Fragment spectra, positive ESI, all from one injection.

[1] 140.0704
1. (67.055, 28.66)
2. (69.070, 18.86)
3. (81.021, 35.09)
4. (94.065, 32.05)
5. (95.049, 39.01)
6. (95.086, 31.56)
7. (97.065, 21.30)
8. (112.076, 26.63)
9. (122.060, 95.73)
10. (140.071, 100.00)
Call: Main product ions: 122.060 C7H8NO+, 95.049 C6H7O+, 94.065 C6H8N+, 67.055 C5H7+. Ion formula C7H10NO2+; adduct and structure open. Estimated probability 0.98. It comes off at 15 s.

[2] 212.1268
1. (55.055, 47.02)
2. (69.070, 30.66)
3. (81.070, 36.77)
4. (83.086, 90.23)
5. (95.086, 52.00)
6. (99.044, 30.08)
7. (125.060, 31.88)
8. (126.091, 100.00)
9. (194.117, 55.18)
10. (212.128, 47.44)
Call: Assigned ions: 194.117 C11H16NO2+, 126.091 C7H12NO+, 83.086 C6H11+. Ion formula C11H18NO3+; adduct and structure open. Estimated probability 1.00. It comes off at 20 s.

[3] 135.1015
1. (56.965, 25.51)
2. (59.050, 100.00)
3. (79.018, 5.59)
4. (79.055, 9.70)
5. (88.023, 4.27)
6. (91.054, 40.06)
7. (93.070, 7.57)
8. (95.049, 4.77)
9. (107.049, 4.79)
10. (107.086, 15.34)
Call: C6H15O3+; most likely C6H14O3 as [M+H]+. No structure assigned. Likely class: Organooxygen compounds. Estimated probability 0.97. It comes off at 40 s.
Chance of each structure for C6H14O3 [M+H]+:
  poly(propylene glycol) macromolecule, CC(O)COC(C)CO, p=6%
  Diglyme, COCCOCCOC, p=4%
  not listed, p=90%

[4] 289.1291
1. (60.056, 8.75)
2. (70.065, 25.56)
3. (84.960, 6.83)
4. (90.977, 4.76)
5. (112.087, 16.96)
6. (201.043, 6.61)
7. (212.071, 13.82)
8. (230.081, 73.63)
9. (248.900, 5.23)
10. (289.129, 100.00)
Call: Assigned ions: 230.081 C13H12NO3+, 212.071 C13H10NO2+, 112.087 C5H10N3+, 70.065 C4H8N+. Best formula C14H16N4O3 as [M+H]+; not identified further. It comes off at 42 s.

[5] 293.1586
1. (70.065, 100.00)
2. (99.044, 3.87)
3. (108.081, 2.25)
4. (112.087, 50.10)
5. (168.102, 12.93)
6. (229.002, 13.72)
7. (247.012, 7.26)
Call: No annotation. It comes off at 48 s.

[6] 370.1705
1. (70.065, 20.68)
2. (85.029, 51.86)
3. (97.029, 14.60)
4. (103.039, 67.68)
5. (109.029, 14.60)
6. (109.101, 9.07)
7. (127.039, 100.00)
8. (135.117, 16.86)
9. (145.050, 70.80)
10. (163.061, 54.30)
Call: Peaks explained: 145.050 C6H9O4+, 127.039 C6H7O3+. Ion formula C14H28NO10+; adduct and structure open. Likely class: Saccharolipids. Estimated probability 1.00. It comes off at 72 s.

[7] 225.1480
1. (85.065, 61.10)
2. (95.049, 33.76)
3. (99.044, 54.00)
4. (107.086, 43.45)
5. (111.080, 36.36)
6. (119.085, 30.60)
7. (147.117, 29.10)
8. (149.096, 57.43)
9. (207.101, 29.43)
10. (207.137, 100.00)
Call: Fragments: 207.137 C13H19O2+, 149.096 C10H13O+, 85.065 C5H9O+. Level 3: related to the [M+H]+ ion of 7-methylidene-10-oxo-4-propan-2-ylundec-5-enoic acid, C=C(C=CC(CCC(=O)O)C(C)C)CCC(C)=O, with -C2H4 (-28.0313 Da). Likely C13H20O3, observed as [M+H]+. The formula is firmer than the structure. It comes off at 102 s.

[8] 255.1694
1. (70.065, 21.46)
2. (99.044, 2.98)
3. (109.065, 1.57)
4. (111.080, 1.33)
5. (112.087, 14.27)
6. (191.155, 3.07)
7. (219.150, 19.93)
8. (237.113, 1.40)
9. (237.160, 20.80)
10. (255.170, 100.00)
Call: Fragments: 237.160 C13H21N2O2+, 219.150 C13H19N2O+, 191.155 C12H19N2+, 109.065 C7H9O+, 99.044 C5H7O2+, 70.065 C4H8N+. Ion formula C13H23N2O3+; adduct and structure open. Estimated probability 0.96. It comes off at 111 s.

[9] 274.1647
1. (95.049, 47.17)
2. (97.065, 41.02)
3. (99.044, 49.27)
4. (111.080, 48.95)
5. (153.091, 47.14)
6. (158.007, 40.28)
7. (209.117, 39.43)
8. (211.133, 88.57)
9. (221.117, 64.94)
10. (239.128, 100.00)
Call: Fragment formulas: 239.128 C13H19O4+, 221.117 C13H17O3+, 211.133 C12H19O3+, 99.044 C5H7O2+. Ion formula C13H24NO5+; adduct and structure open. Estimated probability 1.00. It comes off at 133 s.

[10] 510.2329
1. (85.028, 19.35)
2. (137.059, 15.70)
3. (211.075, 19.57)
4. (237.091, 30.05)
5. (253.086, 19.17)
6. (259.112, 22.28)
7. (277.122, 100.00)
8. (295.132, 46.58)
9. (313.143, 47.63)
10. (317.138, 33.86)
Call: Fragments: 317.138 C18H21O5+, 313.143 C19H21O4+, 277.122 C19H17O2+. C25H36NO10+; most likely C25H32O10 as [M+NH4]+. No structure assigned. Estimated probability 0.99. It comes off at 139 s.

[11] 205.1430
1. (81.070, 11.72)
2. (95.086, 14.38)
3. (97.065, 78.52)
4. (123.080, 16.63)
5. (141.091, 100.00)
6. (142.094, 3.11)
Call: Fragment formulas: 141.091 C8H13O2+, 97.065 C6H9O+. C10H21O4+; most likely C10H20O4 as [M+H]+. No structure assigned. Estimated probability 0.99. It comes off at 139 s.

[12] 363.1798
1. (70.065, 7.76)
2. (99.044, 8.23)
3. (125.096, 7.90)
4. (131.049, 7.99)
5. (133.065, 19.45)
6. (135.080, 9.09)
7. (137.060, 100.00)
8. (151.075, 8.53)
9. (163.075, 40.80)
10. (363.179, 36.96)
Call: Main product ions: 163.075 C10H11O2+, 151.075 C9H11O2+, 137.060 C8H9O2+, 133.065 C9H9O+, 131.049 C9H7O+, 99.044 C5H7O2+. Ion formula C20H27O6+; adduct and structure open. Estimated probability 1.00. It comes off at 157 s.

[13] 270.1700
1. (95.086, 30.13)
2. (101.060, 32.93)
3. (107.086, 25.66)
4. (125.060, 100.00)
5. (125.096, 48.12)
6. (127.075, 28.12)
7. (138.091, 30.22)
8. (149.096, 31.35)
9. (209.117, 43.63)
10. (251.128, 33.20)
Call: Fragment formulas: 209.117 C12H17O3+, 149.096 C10H13O+, 125.060 C7H9O2+, 101.060 C5H9O2+. Ion formula C14H24NO4+; adduct and structure open. Estimated probability 0.93. It comes off at 164 s.

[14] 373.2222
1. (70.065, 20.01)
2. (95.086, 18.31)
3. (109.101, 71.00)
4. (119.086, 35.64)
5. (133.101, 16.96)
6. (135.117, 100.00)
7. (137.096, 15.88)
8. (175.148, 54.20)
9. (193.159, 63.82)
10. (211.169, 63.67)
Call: Fragment formulas: 193.159 C13H21O+, 135.117 C10H15+, 109.101 C8H13+. Level 2: C19H32O7 | [M+H]+ | CC1=C(CCC(C)OC2OC(CO)C(O)C(O)C2O)C(C)(C)CC(=O)C1 Could also be 3,5,5-Trimethyl-4-[3-(beta-D-glucopyranosyloxy)butyl]-2-cyclohexene-1-one (CC1=CC(=O)CC(C)(C)C1CCC(C)OC1OC(CO)C(O)C(O)C1O). It comes off at 165 s.

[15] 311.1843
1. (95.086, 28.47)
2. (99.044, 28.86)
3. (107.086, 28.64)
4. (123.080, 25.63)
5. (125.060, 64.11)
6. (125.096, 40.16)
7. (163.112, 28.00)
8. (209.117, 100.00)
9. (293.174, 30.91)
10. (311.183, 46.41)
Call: Peaks explained: 293.174 C17H25O4+, 209.117 C12H17O3+, 125.060 C7H9O2+. Level 4: C17H27O5+. It comes off at 167 s.

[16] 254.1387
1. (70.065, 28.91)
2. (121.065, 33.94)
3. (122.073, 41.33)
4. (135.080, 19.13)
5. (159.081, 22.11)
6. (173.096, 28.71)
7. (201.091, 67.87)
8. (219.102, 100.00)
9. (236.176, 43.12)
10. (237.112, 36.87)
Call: Ion formula C13H20NO4+; adduct and structure open. Estimated probability 1.00. It comes off at 169 s.

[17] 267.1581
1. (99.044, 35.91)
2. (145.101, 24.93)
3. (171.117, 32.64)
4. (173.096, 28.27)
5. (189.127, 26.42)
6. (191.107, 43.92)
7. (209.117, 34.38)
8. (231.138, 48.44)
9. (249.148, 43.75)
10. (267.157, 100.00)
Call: Unknown. It comes off at 177 s.

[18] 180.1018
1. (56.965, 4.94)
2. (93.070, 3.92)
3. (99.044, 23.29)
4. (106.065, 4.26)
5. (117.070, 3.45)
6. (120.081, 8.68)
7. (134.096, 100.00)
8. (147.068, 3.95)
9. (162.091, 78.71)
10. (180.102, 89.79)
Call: Fragment formulas: 162.091 C10H12NO+, 134.096 C9H12N+, 120.081 C8H10N+, 106.065 C7H8N+, 99.044 C5H7O2+. C10H14NO2+; most likely C10H13NO2 as [M+H]+. No structure assigned. Estimated probability 0.86. It comes off at 180 s.

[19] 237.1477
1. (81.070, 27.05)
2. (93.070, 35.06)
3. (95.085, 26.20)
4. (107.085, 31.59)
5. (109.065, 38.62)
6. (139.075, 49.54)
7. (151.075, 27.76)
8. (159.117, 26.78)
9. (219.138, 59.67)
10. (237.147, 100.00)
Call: Fragment formulas: 219.138 C14H19O2+, 139.075 C8H11O2+, 109.065 C7H9O+. Level 3: related to the [M+H-2H2O]+ ion of Dihydroartemisinin, CC1CCC2C(C)C(O)OC3OC4(C)CCC1C32OO4, with -C (-12.0000 Da). Ion formula C14H21O3+. Treat the relationship as a lead only. It comes off at 183 s.

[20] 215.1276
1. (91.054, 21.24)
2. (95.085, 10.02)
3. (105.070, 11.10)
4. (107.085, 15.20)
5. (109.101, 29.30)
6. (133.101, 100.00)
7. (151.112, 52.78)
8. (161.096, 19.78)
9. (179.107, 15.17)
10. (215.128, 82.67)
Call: Fragments: 161.096 C11H13O+, 151.112 C10H15O+, 109.101 C8H13+, 91.054 C7H7+. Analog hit: Dodecanedioic acid | O=C(O)CCCCCCCCCCC(=O)O | [M+H]+ | delta -16.0313 | -CH4. So [M+H]+ of C11H18O4. The link is tentative. It comes off at 183 s.

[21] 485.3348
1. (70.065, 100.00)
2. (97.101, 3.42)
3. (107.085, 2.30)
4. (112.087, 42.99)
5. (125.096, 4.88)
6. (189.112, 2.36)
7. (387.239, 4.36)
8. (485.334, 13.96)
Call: No annotation. It comes off at 191 s.

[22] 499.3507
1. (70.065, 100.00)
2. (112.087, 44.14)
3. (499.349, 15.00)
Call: No confident match or formula. It comes off at 203 s.

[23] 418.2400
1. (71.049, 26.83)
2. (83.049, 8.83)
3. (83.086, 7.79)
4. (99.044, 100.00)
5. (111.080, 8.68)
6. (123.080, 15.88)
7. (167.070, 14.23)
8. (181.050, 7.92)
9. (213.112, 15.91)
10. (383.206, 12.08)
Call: Assigned ions: 99.044 C5H7O2+, 71.049 C4H7O+. C20H36NO8+; most likely C20H32O8 as [M+NH4]+. No structure assigned. Estimated probability 0.92. It comes off at 208 s.

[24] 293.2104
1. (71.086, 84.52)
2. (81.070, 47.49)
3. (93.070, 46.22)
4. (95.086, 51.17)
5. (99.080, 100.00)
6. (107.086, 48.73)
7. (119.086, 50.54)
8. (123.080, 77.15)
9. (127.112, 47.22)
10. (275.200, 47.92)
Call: Main product ions: 275.200 C18H27O2+, 119.086 C9H11+, 107.086 C8H11+, 99.080 C6H11O+, 95.086 C7H11+, 71.086 C5H11+. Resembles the [M+H-2H2O]+ spectrum of 8-hydroxy-8-(3-octyloxiran-2-yl)octanoic acid (CCCCCCCCC1OC1C(O)CCCCCCC(=O)O, m/z 279.2319); the precursor differs by +O -H2. That gives C18H29O3+. Treat the relationship as a lead only. It comes off at 211 s.

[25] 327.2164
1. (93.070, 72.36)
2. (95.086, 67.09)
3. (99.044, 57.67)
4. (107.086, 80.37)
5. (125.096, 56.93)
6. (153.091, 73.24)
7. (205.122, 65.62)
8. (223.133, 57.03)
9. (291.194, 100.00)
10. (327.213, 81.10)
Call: No confident match or formula. It comes off at 221 s.

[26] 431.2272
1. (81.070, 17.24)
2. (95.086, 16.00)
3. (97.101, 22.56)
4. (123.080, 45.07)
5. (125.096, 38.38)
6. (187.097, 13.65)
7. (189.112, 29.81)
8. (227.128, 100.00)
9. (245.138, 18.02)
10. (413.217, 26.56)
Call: Assigned ions: 413.217 C21H33O8+, 245.138 C12H21O5+, 227.128 C12H19O4+, 189.112 C9H17O4+, 97.101 C7H13+, 81.070 C6H9+. Ion formula C21H35O9+; adduct and structure open. Estimated probability 0.96. It comes off at 227 s.

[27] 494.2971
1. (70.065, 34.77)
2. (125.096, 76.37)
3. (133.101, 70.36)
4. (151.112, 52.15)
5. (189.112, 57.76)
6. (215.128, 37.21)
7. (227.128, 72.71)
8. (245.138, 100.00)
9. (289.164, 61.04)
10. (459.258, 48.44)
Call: Main product ions: 289.164 C14H25O6+, 245.138 C12H21O5+, 227.128 C12H19O4+. Ion formula C23H44NO10+; adduct and structure open. Estimated probability 1.00. It comes off at 227 s.

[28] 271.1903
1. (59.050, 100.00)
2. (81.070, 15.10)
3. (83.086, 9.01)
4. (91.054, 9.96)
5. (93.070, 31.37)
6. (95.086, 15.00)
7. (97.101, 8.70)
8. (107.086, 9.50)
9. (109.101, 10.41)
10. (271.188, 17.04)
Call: Assigned ions: 109.101 C8H13+, 95.086 C7H11+, 93.070 C7H9+, 91.054 C7H7+, 81.070 C6H9+, 59.050 C3H7O+. C15H27O4+; most likely C15H26O4 as [M+H]+. No structure assigned. Estimated probability 0.91. It comes off at 236 s.

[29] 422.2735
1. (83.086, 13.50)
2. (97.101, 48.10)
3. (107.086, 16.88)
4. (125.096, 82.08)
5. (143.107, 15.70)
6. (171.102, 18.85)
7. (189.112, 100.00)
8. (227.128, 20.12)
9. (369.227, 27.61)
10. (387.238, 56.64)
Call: Assigned ions: 387.238 C20H35O7+, 189.112 C9H17O4+, 97.101 C7H13+. C20H40NO8+; most likely C20H36O8 as [M+NH4]+. No structure assigned. Estimated probability 0.99. It comes off at 246 s.

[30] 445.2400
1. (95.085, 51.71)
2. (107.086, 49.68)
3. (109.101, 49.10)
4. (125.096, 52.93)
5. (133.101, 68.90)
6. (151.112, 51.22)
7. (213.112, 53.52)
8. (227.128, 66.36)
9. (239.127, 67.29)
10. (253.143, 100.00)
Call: Assigned ions: 253.143 C14H21O4+, 239.127 C13H19O4+, 227.128 C12H19O4+, 213.112 C11H17O4+, 151.112 C10H15O+, 95.085 C7H11+. Ion formula C22H37O9+; adduct and structure open. Estimated probability 0.90. It comes off at 251 s.

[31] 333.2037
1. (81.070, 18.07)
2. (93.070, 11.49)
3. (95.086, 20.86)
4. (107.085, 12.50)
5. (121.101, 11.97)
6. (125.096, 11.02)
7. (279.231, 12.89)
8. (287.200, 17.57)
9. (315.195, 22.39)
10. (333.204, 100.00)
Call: Ion formula C18H30NaO4+; adduct and structure open. This ion alone may not settle the call. Estimated probability 0.94. It comes off at 254 s.

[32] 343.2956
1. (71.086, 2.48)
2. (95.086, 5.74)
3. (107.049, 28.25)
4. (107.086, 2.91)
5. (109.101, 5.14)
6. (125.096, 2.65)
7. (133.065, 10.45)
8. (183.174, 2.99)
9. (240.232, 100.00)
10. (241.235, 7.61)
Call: Fragments: 240.232 C15H30NO+, 95.086 C7H11+. Level 3: C19H38N2O3 | [M+H]+ | Lauramidopropyl betaine or isomer | [O-]C(=O)C[N+](C)(C)CCCNC(=O)CCCCCCCCCCC The spectrum does not place double bonds or branches. Belongs to Organic acids and derivatives / Carboxylic acids and derivatives. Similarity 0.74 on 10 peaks. It comes off at 255 s.

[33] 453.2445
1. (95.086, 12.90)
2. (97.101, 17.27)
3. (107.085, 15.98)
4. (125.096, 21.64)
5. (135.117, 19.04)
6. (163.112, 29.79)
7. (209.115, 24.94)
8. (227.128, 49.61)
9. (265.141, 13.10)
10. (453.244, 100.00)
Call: Ion formula C22H38NaO8+; adduct and structure open. This ion alone may not settle the call. Estimated probability 0.96. It comes off at 260 s.

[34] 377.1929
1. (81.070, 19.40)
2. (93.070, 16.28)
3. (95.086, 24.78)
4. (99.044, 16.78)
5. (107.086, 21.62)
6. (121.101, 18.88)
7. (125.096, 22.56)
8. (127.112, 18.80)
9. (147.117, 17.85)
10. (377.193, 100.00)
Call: Ion formula C19H30NaO6+; adduct and structure open. This ion alone may not settle the call. Estimated probability 0.95. It comes off at 262 s.

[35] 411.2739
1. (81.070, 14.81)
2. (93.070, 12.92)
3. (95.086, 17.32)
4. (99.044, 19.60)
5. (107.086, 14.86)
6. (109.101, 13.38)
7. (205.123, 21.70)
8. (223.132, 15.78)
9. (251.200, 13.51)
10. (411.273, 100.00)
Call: Fragments: 205.123 C13H17O2+, 99.044 C5H7O2+, 95.086 C7H11+. Ion formula C23H39O6+; adduct and structure open. Estimated probability 0.93. It comes off at 270 s.

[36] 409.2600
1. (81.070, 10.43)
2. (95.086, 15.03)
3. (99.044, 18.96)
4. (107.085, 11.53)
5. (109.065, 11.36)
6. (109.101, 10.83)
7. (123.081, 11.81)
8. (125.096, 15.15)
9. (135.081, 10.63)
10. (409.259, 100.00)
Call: Fragment formulas: 109.101 C8H13+, 109.065 C7H9O+, 107.085 C8H11+, 99.044 C5H7O2+, 95.086 C7H11+, 81.070 C6H9+. Ion C23H37O6+; neutral C23H36O6, RDBE 6; structure open. It comes off at 274 s.

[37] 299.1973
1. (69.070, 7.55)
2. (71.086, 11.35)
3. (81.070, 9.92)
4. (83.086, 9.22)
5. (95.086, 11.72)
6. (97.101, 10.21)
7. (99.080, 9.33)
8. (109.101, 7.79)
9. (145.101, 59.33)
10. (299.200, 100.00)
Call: Ion formula C18H28NaO2+; adduct and structure open. This ion alone may not settle the call. Estimated probability 0.93. It comes off at 275 s.

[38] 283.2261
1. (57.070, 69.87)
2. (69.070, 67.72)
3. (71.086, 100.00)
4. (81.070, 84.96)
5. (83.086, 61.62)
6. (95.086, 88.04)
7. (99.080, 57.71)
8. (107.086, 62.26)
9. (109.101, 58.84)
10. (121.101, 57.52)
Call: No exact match. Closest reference: FA 18:3;O ([M+H]+ 295.2268), shifted by -12.0000 (-C). That gives C17H30O3 ([M+H]+). The scaffold is a hypothesis. It comes off at 279 s.

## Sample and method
Source: Homo sapiens
Acquired on: Q Exactive
Study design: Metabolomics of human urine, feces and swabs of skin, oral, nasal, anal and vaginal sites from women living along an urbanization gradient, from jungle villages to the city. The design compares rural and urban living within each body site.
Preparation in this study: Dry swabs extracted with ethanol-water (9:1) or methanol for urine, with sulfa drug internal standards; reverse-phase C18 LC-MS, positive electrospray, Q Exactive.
Extract: ethanol-water (9:1)
Clinical group: healthy
Material: anal region
Method: C18 positive ESI, Q Exactive
Title: Amerindians UrbanizationGradient
Tags: feces, urine, skin, urban
MassIVE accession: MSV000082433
